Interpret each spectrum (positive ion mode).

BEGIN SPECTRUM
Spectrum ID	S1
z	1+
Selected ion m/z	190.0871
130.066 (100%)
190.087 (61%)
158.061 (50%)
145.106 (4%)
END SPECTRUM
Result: Likely formula C11H11NO2 ([M+H]+, ion C11H12NO2+). Elutes at 95 s.
Peak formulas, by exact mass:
130.066 C9H8N+ (loss of C2H4O2)
158.061 C10H8NO+ (loss of CH4O)
190.087 C11H12NO2+ (precursor)
Candidates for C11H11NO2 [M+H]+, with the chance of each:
5-(methoxymethyl)quinolin-8-ol, COCc1ccc(O)c2ncccc12, p=0.07
methyl 1-methyl-1H-indole-3-carboxylate, COC(=O)c1cn(C)c2ccccc12, p=0.04
other, p=0.89

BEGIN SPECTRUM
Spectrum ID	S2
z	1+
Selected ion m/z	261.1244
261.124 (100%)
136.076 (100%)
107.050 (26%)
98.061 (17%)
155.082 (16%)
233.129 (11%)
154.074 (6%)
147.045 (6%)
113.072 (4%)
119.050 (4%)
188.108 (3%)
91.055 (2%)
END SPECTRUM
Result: cyclo(tyrosyl-prolyl), C14H16N2O3, [M+H]+, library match (level 2). SMILES O=C1C(Cc2ccc(O)cc2)N=C(O)C2CCCN12 No standard was run, so an isomer is possible. (Carboxylic acids and derivatives). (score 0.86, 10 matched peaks). Elutes at 95 s.
Peak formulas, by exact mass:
98.061 C5H8NO+
107.050 C7H7O+ hydroxybenzyl
113.072 C5H9N2O+
119.050 C8H7O+
136.076 C8H10NO+ tyrosine immonium
147.045 C9H7O2+
155.082 C7H11N2O2+
188.108 C12H14NO+ (loss of C2H3NO2)
233.129 C13H17N2O2+ (loss of CO)
261.124 C14H17N2O3+ (precursor)

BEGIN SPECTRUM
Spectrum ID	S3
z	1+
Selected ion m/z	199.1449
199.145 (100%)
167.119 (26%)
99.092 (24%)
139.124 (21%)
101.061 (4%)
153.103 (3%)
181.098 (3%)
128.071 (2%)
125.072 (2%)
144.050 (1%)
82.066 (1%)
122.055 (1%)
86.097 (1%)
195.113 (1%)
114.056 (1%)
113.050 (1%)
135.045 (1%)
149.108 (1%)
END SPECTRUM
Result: The ion is C10H19N2O2+. Elutes at 96 s.
Peak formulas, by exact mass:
99.092 C5H11N2+
101.061 C5H9O2+ (loss of C5H10N2)
125.072 C6H9N2O+ (loss of C4H10O)
128.071 C6H10NO2+ (loss of C4H9N)
139.124 C8H15N2+ (loss of C2H4O2)
153.103 C8H13N2O+ (loss of C2H6O)
167.119 C9H15N2O+ (loss of CH4O)
199.145 C10H19N2O2+ (precursor)

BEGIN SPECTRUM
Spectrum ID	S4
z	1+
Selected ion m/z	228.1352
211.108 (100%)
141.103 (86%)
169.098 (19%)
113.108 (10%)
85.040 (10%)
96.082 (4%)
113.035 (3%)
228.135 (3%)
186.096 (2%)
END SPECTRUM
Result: The ion is C10H18N3O3+. Likely class: Carboxylic acids and derivatives. Elutes at 96 s.
Peak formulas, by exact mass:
85.040 C3H5N2O+
96.082 C6H10N+
113.108 C6H13N2+
141.103 C7H13N2O+ (loss of C3H5NO2)
169.098 C8H13N2O2+ (loss of C2H5NO)
211.108 C10H15N2O3+ (loss of NH3)
228.135 C10H18N3O3+ (precursor)

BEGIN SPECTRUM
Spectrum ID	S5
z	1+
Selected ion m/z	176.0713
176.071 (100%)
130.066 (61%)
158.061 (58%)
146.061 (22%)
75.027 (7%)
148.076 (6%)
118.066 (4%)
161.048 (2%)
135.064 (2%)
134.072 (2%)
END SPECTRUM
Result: The ion is C10H10NO2+. Elutes at 102 s.
Peak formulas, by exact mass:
118.066 C8H8N+ (loss of C2H2O2)
130.066 C9H8N+ (loss of CH2O2)
146.061 C9H8NO+ (loss of CH2O)
148.076 C9H10NO+ (loss of CO)
158.061 C10H8NO+ (loss of H2O)
176.071 C10H10NO2+ (precursor)

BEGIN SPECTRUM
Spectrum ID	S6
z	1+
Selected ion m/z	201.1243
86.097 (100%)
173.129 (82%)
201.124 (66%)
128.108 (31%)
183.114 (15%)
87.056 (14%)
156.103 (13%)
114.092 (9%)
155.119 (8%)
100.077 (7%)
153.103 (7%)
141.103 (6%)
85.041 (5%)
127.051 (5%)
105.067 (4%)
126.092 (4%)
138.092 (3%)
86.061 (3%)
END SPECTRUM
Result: The ion is C9H17N2O3+. Likely class: Carboxylic acids and derivatives. Elutes at 103 s.
Peak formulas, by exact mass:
85.041 C3H5N2O+
86.097 C5H12N+
87.056 C3H7N2O+
100.077 C5H10NO+
105.067 C3H9N2O2+ (loss of C6H8O)
114.092 C6H12NO+ (loss of C3H5NO2)
127.051 C5H7N2O2+ (loss of C4H10O)
128.108 C7H14NO+ (loss of C2H3NO2)
141.103 C7H13N2O+ (loss of C2H4O2)
153.103 C8H13N2O+ (loss of CH4O2)
155.119 C8H15N2O+ (loss of CH2O2)
156.103 C8H14NO2+ (loss of CH3NO)
173.129 C8H17N2O2+ (loss of CO)
183.114 C9H15N2O2+ (loss of H2O)
201.124 C9H17N2O3+ (precursor)

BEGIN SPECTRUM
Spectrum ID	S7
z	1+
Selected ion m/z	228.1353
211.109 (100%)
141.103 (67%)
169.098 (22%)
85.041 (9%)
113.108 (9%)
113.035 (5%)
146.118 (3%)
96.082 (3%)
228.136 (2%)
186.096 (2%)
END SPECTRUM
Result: Likely formula C10H17N3O3 ([M+H]+, ion C10H18N3O3+). Likely class: Carboxylic acids and derivatives. Elutes at 103 s.
Peak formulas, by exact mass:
85.041 C3H5N2O+
113.035 C4H5N2O2+
113.108 C6H13N2+
141.103 C7H13N2O+ (loss of C3H5NO2)
169.098 C8H13N2O2+ (loss of C2H5NO)
211.109 C10H15N2O3+ (loss of NH3)
228.136 C10H18N3O3+ (precursor)
Candidates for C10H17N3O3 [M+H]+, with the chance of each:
Cordycedipeptide A, CCC(C)C1NC(=O)C(CC(N)=O)NC1=O, p=0.31
CC(C)CC1NC(=O)C(CC(N)=O)NC1=O, p=0.20
other, p=0.49

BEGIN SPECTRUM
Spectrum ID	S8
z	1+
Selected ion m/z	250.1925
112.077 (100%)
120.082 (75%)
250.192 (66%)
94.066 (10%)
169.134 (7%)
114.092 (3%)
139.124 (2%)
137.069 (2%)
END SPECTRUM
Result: The ion is C14H24N3O+. Elutes at 104 s.
Peak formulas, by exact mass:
94.066 C6H8N+
112.077 C6H10NO+
120.082 C8H10N+
169.134 C9H17N2O+ (loss of C5H7N)
250.192 C14H24N3O+ (precursor)

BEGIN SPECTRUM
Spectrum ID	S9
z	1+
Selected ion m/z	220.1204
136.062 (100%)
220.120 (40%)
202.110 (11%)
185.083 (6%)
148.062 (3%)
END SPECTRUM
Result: Zeatin, C10H13N5O, [M+H]+, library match (level 2). SMILES CC(=CCNc1ncnc2[nH]cnc12)CO. Belongs to Organoheterocyclic compounds > Imidazopyrimidines. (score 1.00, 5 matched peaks). Elutes at 105 s.
Peak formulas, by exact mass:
136.062 C5H6N5+ protonated adenine
148.062 C6H6N5+ (loss of C4H8O)
185.083 C10H9N4+ (loss of H2O + NH3)
202.110 C10H12N5+ (loss of H2O)
220.120 C10H14N5O+ (precursor)

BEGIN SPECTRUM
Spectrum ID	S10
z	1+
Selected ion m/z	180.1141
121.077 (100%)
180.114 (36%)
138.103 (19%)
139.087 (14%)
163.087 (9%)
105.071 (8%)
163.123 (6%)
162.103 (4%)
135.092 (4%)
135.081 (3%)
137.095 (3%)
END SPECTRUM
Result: Likely formula C9H13N3O ([M+H]+, ion C9H14N3O+). Elutes at 108 s.
Peak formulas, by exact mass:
105.071 C8H9+ (loss of CH5N3O)
121.077 C7H9N2+ (loss of C2H5NO)
138.103 C7H12N3+ (loss of C2H2O)
139.087 C7H11N2O+ (loss of C2H3N)
163.087 C9H11N2O+ (loss of NH3)
180.114 C9H14N3O+ (precursor)

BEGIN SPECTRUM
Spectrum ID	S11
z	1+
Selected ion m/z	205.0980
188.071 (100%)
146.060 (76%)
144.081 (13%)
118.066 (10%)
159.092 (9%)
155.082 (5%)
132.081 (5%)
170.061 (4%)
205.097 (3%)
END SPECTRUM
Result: Level 2: Tryptophan | C11H12N2O2 | [M+H]+ | C(c1c[nH]c2ccccc12)C(N)C(=O)O Alternative with the same formula: O=C(O)CNCc1c[nH]c2ccccc12. Compound class: Organoheterocyclic compounds > Indoles and derivatives. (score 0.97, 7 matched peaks). Elutes at 110 s.
Peak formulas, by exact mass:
118.066 C8H8N+ (loss of C3H5NO2)
132.081 C9H10N+ (loss of C2H3NO2)
144.081 C10H10N+ (loss of CH3NO2)
146.060 C9H8NO+ (loss of C2H5NO)
159.092 C10H11N2+ (loss of CH2O2)
170.061 C11H8NO+ (loss of H2O + NH3)
188.071 C11H10NO2+ (loss of NH3)
205.097 C11H13N2O2+ (precursor)

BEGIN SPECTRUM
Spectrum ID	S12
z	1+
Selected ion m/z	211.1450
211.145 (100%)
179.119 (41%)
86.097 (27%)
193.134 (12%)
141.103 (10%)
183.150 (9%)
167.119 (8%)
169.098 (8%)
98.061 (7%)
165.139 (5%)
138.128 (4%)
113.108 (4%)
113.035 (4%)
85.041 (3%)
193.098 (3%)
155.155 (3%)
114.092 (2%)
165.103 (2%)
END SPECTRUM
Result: The ion is C11H19N2O2+. Likely class: Carboxylic acids and derivatives. Elutes at 110 s.
Peak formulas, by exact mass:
85.041 C3H5N2O+
86.097 C5H12N+
98.061 C5H8NO+
113.035 C4H5N2O2+ (loss of C7H14)
113.108 C6H13N2+ (loss of C5H6O2)
114.092 C6H12NO+ (loss of C5H7NO)
138.128 C9H16N+ (loss of C2H3NO2)
141.103 C7H13N2O+ (loss of C4H6O)
155.155 C9H19N2+ (loss of C2O2)
165.103 C9H13N2O+ (loss of C2H6O)
165.139 C10H17N2+ (loss of CH2O2)
167.119 C9H15N2O+ (loss of C2H4O)
169.098 C8H13N2O2+ (loss of C3H6)
179.119 C10H15N2O+ (loss of CH4O)
183.150 C10H19N2O+ (loss of CO)
193.134 C11H17N2O+ (loss of H2O)
211.145 C11H19N2O2+ (precursor)

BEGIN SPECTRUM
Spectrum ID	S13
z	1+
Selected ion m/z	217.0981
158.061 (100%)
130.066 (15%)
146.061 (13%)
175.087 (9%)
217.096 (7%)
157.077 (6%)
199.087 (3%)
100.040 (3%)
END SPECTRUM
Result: The ion is C12H13N2O2+. Elutes at 110 s.
Peak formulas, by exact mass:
130.066 C9H8N+ (loss of C3H5NO2)
146.061 C9H8NO+ (loss of C3H5NO)
157.077 C10H9N2+ (loss of C2H4O2)
158.061 C10H8NO+ (loss of C2H5NO)
175.087 C10H11N2O+ (loss of C2H2O)
217.096 C12H13N2O2+ (precursor)
Candidates, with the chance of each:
Bacilsubteramide A, CC(=O)NCCC1(O)C(=O)Nc2ccccc21 as [M+H-H2O]+, p=0.17
CC(=O)NCC=C1C(=O)Nc2ccccc21 as [M+H]+ (in silico), p=0.03
other, p=0.80

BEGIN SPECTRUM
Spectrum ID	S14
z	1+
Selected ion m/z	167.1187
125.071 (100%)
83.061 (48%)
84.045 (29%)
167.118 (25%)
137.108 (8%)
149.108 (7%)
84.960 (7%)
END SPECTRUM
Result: The ion is C9H15N2O+. Elutes at 110 s.
Peak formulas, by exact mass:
83.061 C4H7N2+ (loss of C5H8O)
84.045 C4H6NO+ (loss of C5H9N)
125.071 C6H9N2O+ (loss of C3H6)
137.108 C8H13N2+ (loss of CH2O)
149.108 C9H13N2+ (loss of H2O)
167.118 C9H15N2O+ (precursor)

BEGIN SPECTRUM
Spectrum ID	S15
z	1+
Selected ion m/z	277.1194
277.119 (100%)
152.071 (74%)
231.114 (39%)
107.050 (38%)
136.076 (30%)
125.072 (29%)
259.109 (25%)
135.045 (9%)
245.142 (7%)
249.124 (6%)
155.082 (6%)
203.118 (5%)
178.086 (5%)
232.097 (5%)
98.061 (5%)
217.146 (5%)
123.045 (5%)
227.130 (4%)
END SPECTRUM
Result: The ion is C14H17N2O4+. Elutes at 110 s.
Peak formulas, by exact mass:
98.061 C5H8NO+
107.050 C7H7O+
123.045 C7H7O2+
125.072 C6H9N2O+
135.045 C8H7O2+
136.076 C8H10NO+
152.071 C8H10NO2+
155.082 C7H11N2O2+
178.086 C10H12NO2+ (loss of C4H5NO2)
203.118 C12H15N2O+ (loss of C2H2O3)
231.114 C13H15N2O2+ (loss of CH2O2)
249.124 C13H17N2O3+ (loss of CO)
259.109 C14H15N2O3+ (loss of H2O)
277.119 C14H17N2O4+ (precursor)

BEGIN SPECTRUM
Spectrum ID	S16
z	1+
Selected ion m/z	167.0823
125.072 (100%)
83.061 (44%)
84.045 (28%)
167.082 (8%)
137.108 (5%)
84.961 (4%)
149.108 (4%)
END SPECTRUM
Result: The ion is C8H11N2O2+. Elutes at 110 s.
Peak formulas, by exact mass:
83.061 C4H7N2+ (loss of C4H4O2)
84.045 C4H6NO+ (loss of C4H5NO)
125.072 C6H9N2O+ (loss of C2H2O)
167.082 C8H11N2O2+ (precursor)
Candidates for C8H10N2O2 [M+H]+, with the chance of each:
N-(5-acetyl-1H-pyrrol-3-yl)acetamide, CC(=O)Nc1c[nH]c(C(C)=O)c1, p=0.08
1-(4-acetylpyrazin-1-yl)ethanone, CC(=O)N1C=CN(C(C)=O)C=C1, p=0.07
other, p=0.85

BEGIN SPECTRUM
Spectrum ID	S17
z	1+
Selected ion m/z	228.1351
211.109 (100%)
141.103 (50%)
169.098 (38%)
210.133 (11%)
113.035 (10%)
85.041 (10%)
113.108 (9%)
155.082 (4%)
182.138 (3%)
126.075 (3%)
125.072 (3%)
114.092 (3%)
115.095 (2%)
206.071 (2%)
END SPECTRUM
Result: Likely formula C10H17N3O3 ([M+H]+, ion C10H18N3O3+). Likely class: Carboxylic acids and derivatives. Elutes at 111 s.
Peak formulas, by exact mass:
85.041 C3H5N2O+
113.035 C4H5N2O2+
113.108 C6H13N2+
141.103 C7H13N2O+ (loss of C3H5NO2)
169.098 C8H13N2O2+ (loss of C2H5NO)
211.109 C10H15N2O3+ (loss of NH3)
Candidates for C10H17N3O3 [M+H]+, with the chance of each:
Cordycedipeptide A, CCC(C)C1NC(=O)C(CC(N)=O)NC1=O, p=0.30
CC(C)CC1NC(=O)C(CC(N)=O)NC1=O, p=0.20
other, p=0.50

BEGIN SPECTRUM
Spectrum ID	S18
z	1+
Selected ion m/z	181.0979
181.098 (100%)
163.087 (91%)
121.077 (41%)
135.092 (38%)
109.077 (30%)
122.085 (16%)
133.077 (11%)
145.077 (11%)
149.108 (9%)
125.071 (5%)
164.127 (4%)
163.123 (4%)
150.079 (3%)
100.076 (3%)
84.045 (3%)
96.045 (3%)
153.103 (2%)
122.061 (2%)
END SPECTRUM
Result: The ion is C9H13N2O2+. May be an in-source fragment. Elutes at 112 s.
Peak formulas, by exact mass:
109.077 C6H9N2+ (loss of C3H4O2)
121.077 C7H9N2+ (loss of C2H4O2)
122.085 C7H10N2+•
125.071 C6H9N2O+ (loss of C3H4O)
133.077 C8H9N2+ (loss of CH4O2)
135.092 C8H11N2+ (loss of CH2O2)
145.077 C9H9N2+ (loss of 2 H2O)
163.087 C9H11N2O+ (loss of H2O)
181.098 C9H13N2O2+ (precursor)

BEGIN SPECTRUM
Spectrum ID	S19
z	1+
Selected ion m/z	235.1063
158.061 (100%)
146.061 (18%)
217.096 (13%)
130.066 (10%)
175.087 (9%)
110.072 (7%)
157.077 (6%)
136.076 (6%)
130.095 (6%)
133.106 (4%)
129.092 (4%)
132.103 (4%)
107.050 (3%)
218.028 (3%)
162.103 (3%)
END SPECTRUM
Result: The ion is C10H16N2NaO3+. Another ion of the same compound would help confirm this. Elutes at 113 s.
Peak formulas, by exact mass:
129.092 C7H13O2+
130.066 C9H8N+
136.076 C8H10NO+ (loss of C2H6NNaO2)
146.061 C9H8NO+ (loss of CH8NNaO2)
157.077 C10H9N2+ (loss of H7NaO3)
158.061 C10H8NO+ (loss of H8NNaO2)
175.087 C10H11N2O+ (loss of H5NaO2)
217.096 C10H14N2NaO2+ (loss of H2O)

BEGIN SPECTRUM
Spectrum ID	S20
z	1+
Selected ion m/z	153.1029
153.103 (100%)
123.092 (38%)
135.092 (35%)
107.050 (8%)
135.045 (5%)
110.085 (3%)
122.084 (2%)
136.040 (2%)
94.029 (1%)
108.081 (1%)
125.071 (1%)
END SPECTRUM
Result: Likely formula C8H12N2O ([M+H]+, ion C8H13N2O+). Elutes at 117 s.
Peak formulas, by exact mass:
107.050 C7H7O+ (loss of CH6N2)
123.092 C7H11N2+ (loss of CH2O)
135.092 C8H11N2+ (loss of H2O)
153.103 C8H13N2O+ (precursor)
Candidates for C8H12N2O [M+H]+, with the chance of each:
2-(3,6-dimethylpyrazin-2-yl)ethanol, Cc1cnc(C)c(CCO)n1, p=0.30
2-(5,6-dimethylpyrazin-2-yl)ethanol, Cc1ncc(CCO)nc1C, p=0.07
Cc1cnc(CCO)c(C)n1 (in silico), p=0.06
other, p=0.57

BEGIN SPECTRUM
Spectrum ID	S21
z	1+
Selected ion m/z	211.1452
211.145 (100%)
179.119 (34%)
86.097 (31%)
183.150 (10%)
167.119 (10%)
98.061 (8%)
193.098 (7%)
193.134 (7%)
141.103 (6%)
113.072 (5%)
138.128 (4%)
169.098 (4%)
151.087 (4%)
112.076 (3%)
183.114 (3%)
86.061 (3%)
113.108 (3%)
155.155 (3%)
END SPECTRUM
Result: The ion is C11H19N2O2+. Likely class: Carboxylic acids and derivatives. Elutes at 118 s.
Peak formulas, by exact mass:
86.061 C4H8NO+
86.097 C5H12N+
98.061 C5H8NO+
112.076 C6H10NO+ (loss of C5H9NO)
113.072 C5H9N2O+ (loss of C6H10O)
113.108 C6H13N2+ (loss of C5H6O2)
138.128 C9H16N+ (loss of C2H3NO2)
141.103 C7H13N2O+ (loss of C4H6O)
151.087 C8H11N2O+ (loss of C3H8O)
155.155 C9H19N2+ (loss of C2O2)
167.119 C9H15N2O+ (loss of C2H4O)
169.098 C8H13N2O2+ (loss of C3H6)
179.119 C10H15N2O+ (loss of CH4O)
183.114 C9H15N2O2+ (loss of C2H4)
183.150 C10H19N2O+ (loss of CO)
193.134 C11H17N2O+ (loss of H2O)
211.145 C11H19N2O2+ (precursor)

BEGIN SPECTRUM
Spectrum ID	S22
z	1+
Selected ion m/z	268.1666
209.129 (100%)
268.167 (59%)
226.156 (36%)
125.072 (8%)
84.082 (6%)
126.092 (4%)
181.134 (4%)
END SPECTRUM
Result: The ion is C13H22N3O3+. Likely class: Carboxylic acids and derivatives. Elutes at 118 s.
Peak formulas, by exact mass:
84.082 C5H10N+
125.072 C6H9N2O+
126.092 C7H12NO+
209.129 C11H17N2O2+ (loss of C2H5NO)
226.156 C11H20N3O2+ (loss of C2H2O)
268.167 C13H22N3O3+ (precursor)

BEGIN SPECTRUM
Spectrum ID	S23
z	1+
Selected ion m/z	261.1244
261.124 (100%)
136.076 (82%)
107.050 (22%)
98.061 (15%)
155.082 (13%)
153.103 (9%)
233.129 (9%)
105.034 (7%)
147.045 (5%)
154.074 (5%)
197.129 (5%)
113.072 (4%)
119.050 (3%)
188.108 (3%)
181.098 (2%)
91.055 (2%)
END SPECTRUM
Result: Tentative: cyclo(tyrosyl-prolyl) (C14H16N2O3, [M+H]+), O=C1C(Cc2ccc(O)cc2)N=C(O)C2CCCN12, or a close isomer. Belongs to Organic acids and derivatives / Carboxylic acids and derivatives. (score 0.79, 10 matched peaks). Elutes at 118 s.
Peak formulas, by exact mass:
98.061 C5H8NO+
107.050 C7H7O+
113.072 C5H9N2O+
119.050 C8H7O+
136.076 C8H10NO+
147.045 C9H7O2+
155.082 C7H11N2O2+
188.108 C12H14NO+ (loss of C2H3NO2)
233.129 C13H17N2O2+ (loss of CO)
261.124 C14H17N2O3+ (precursor)

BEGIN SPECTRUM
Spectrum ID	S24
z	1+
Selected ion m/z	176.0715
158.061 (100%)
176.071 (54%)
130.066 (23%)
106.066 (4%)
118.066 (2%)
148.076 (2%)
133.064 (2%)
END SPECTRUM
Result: Likely formula C10H9NO2 ([M+H]+, ion C10H10NO2+). Elutes at 119 s.
Peak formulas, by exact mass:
130.066 C9H8N+ (loss of CH2O2)
158.061 C10H8NO+ (loss of H2O)
176.071 C10H10NO2+ (precursor)

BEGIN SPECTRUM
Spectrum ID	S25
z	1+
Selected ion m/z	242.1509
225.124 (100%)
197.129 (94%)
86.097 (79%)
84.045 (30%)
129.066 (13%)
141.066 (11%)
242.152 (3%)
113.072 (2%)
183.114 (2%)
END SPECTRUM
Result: The ion is C11H20N3O3+. Likely class: Carboxylic acids and derivatives. Elutes at 119 s.
Peak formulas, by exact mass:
84.045 C4H6NO+
86.097 C5H12N+
129.066 C5H9N2O2+
141.066 C6H9N2O2+
197.129 C10H17N2O2+ (loss of CH3NO)
225.124 C11H17N2O3+ (loss of NH3)
242.152 C11H20N3O3+ (precursor)

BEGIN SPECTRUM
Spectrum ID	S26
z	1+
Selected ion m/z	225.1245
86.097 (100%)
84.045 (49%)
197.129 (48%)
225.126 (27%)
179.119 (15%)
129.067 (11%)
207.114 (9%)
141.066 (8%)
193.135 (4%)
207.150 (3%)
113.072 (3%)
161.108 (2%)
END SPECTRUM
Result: The ion is C11H17N2O3+. Likely class: Carboxylic acids and derivatives. Elutes at 120 s.
Peak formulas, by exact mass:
84.045 C4H6NO+
86.097 C5H12N+
129.067 C5H9N2O2+ (loss of C6H8O)
141.066 C6H9N2O2+ (loss of C5H8O)
179.119 C10H15N2O+ (loss of CH2O2)
197.129 C10H17N2O2+ (loss of CO)
207.114 C11H15N2O2+ (loss of H2O)
225.126 C11H17N2O3+ (precursor)

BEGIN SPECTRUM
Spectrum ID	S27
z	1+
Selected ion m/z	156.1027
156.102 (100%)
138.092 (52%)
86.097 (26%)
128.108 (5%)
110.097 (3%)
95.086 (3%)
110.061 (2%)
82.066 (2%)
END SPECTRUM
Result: The ion is C8H14NO2+. Elutes at 123 s.
Peak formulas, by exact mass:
86.097 C5H12N+ (loss of C3H2O2)
95.086 C7H11+ (loss of CH3NO2)
110.061 C6H8NO+ (loss of C2H6O)
110.097 C7H12N+ (loss of CH2O2)
128.108 C7H14NO+ (loss of CO)
138.092 C8H12NO+ (loss of H2O)
156.102 C8H14NO2+ (precursor)

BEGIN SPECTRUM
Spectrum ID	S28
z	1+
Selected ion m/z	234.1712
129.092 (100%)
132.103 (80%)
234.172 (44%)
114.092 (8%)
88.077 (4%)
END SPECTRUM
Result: The ion is C11H24NO4+. Elutes at 123 s.
Peak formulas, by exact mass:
88.077 C4H10NO+
114.092 C6H12NO+
129.092 C7H13O2+
132.103 C6H14NO2+
234.172 C11H24NO4+ (precursor)

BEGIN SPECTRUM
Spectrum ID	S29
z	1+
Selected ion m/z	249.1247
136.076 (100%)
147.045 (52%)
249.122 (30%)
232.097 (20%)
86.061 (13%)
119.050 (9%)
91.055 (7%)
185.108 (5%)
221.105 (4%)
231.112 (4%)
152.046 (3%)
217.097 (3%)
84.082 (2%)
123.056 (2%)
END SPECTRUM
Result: Likely formula C13H16N2O3 ([M+H]+, ion C13H17N2O3+). Likely class: Carboxylic acids and derivatives. Elutes at 123 s.
Peak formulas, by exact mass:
86.061 C4H8NO+
91.055 C7H7+
119.050 C8H7O+
136.076 C8H10NO+
147.045 C9H7O2+
185.108 C12H13N2+ (loss of CH2O2 + H2O)
232.097 C13H14NO3+ (loss of NH3)
249.122 C13H17N2O3+ (precursor)
Candidates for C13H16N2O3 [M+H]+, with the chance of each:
NC(Cc1ccc(O)cc1)C(=O)N1CCCC1=O (in silico), p=0.20
C=C(C)C(=O)NC(=O)C(N)Cc1ccc(O)cc1, p=0.06
other, p=0.74

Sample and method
Listed for the study as a whole: Epicoccum, Bacillus
Acquired on: Q Exactive
Preparation in this study: Crude extracts of 1 L cultures grown for 1 week; analysed on a Q Exactive mass spectrometer.
Time: 1 week
Material: crude extract of culture
Data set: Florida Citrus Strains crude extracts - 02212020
